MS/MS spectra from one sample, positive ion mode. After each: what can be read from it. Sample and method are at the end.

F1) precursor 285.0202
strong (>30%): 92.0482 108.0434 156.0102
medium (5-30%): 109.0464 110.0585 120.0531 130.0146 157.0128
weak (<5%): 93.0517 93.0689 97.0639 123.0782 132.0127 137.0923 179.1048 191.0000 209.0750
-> Sulfachloropyridazine, C10H9ClN4O2S, [M+H]+, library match (level 2). SMILES Nc1ccc(S(=O)(=O)Nc2ccc(Cl)nn2)cc1 A positional isomer or stereoisomer could give the same spectrum. (Benzenoids / Benzene and substituted derivatives). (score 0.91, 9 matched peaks). Eluted at 2.8 min.
Assigned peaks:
156.0102: C6H6NO2S+
108.0434: C6H6NO+
92.0482: C6H6N+

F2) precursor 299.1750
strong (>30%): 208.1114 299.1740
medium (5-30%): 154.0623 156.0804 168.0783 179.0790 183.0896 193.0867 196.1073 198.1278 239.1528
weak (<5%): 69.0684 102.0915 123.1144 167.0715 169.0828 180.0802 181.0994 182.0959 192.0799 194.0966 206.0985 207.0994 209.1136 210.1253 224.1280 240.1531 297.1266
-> Composition C18H23N2O2+; not identified further. Class: Ergoline and derivatives. (p = 1.00). Eluted at 2.8 min.
Assigned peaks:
299.1740: precursor
239.1528: C16H19N2+
208.1114: C15H14N+
198.1278: C14H16N+
194.0966: C14H12N+
182.0959: C13H12N+
181.0994: C14H13+
180.0802: C13H10N+
156.0804: C11H10N+
102.0915: C5H12NO+
69.0684: C5H9+

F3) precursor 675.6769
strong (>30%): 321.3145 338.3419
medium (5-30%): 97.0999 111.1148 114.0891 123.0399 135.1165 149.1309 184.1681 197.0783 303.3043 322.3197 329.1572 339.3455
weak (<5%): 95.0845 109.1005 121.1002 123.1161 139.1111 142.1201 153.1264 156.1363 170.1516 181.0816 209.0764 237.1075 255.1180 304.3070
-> Composition C44H87N2O2+; not identified further. Class: Fatty Acyls. (p = 0.99). Eluted at 6.8 min.
Assigned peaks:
338.3419: C22H44NO+
321.3145: C22H41O+
303.3043: C22H39+
184.1681: C11H22NO+
149.1309: C11H17+
139.1111: C9H15O+
135.1165: C10H15+
121.1002: C9H13+
109.1005: C8H13+
97.0999: C7H13+
95.0845: C7H11+

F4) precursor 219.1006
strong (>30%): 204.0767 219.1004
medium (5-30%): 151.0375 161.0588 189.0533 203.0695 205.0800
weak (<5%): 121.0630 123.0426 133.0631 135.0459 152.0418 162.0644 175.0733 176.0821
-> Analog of Eugenitin (COc1cc2oc(C)cc(=O)c2c(O)c1C); mass difference -1.9793, +CH2 -O. (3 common, 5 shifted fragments) So [M+H]+ of C13H14O3. The link is tentative. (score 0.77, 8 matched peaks). Eluted at 3.7 min.
Assigned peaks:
219.1004: precursor
203.0695: C12H11O3+
189.0533: C11H9O3+
161.0588: C10H9O2+
151.0375: C8H7O3+

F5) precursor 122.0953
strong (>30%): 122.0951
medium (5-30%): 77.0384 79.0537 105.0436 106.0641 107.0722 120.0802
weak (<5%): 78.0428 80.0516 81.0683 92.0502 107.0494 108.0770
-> Composition C8H12N+; not identified further. (p = 0.92). Eluted at 7.7 min.
Assigned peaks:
122.0951: precursor
106.0641: C7H8N+
92.0502: C6H6N+
79.0537: C6H7+
77.0384: C6H5+

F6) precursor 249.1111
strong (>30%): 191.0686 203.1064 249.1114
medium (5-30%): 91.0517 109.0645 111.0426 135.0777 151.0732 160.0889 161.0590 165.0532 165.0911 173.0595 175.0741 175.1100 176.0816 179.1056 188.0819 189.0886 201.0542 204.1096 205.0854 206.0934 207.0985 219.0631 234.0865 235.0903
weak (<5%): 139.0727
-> C14H17O4+; most likely C14H16O4 as [M+H]+. No structure assigned. (p = 0.91). Eluted at 3.6 min.
Assigned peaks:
249.1114: precursor
219.0631: C12H11O4+
205.0854: C12H13O3+
203.1064: C13H15O2+
201.0542: C12H9O3+
191.0686: C11H11O3+
179.1056: C11H15O2+
175.1100: C12H15O+
175.0741: C11H11O2+
173.0595: C11H9O2+
165.0911: C10H13O2+
161.0590: C10H9O2+
111.0426: C6H7O2+
109.0645: C7H9O+

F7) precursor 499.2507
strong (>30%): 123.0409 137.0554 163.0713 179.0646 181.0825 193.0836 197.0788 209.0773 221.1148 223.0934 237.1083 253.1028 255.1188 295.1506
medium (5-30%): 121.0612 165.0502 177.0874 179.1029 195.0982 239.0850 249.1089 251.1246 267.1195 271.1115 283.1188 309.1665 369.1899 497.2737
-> Unknown. Eluted at 6.8 min.

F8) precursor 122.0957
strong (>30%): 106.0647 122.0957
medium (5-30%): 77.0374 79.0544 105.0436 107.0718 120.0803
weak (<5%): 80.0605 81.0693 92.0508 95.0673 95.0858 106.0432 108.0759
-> Composition C8H12N+; not identified further. (p = 0.92). Eluted at 9.0 min.
Assigned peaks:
122.0957: precursor
106.0647: C7H8N+
95.0858: C7H11+
81.0693: C6H9+
79.0544: C6H7+
77.0374: C6H5+

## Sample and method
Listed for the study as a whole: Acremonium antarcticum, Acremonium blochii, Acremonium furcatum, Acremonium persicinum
MS platform: impact HD
Preparation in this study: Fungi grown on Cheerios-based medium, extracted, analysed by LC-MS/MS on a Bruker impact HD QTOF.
Method: LC-MS/MS, Bruker impact HD
Medium: Cheerios-based medium
Data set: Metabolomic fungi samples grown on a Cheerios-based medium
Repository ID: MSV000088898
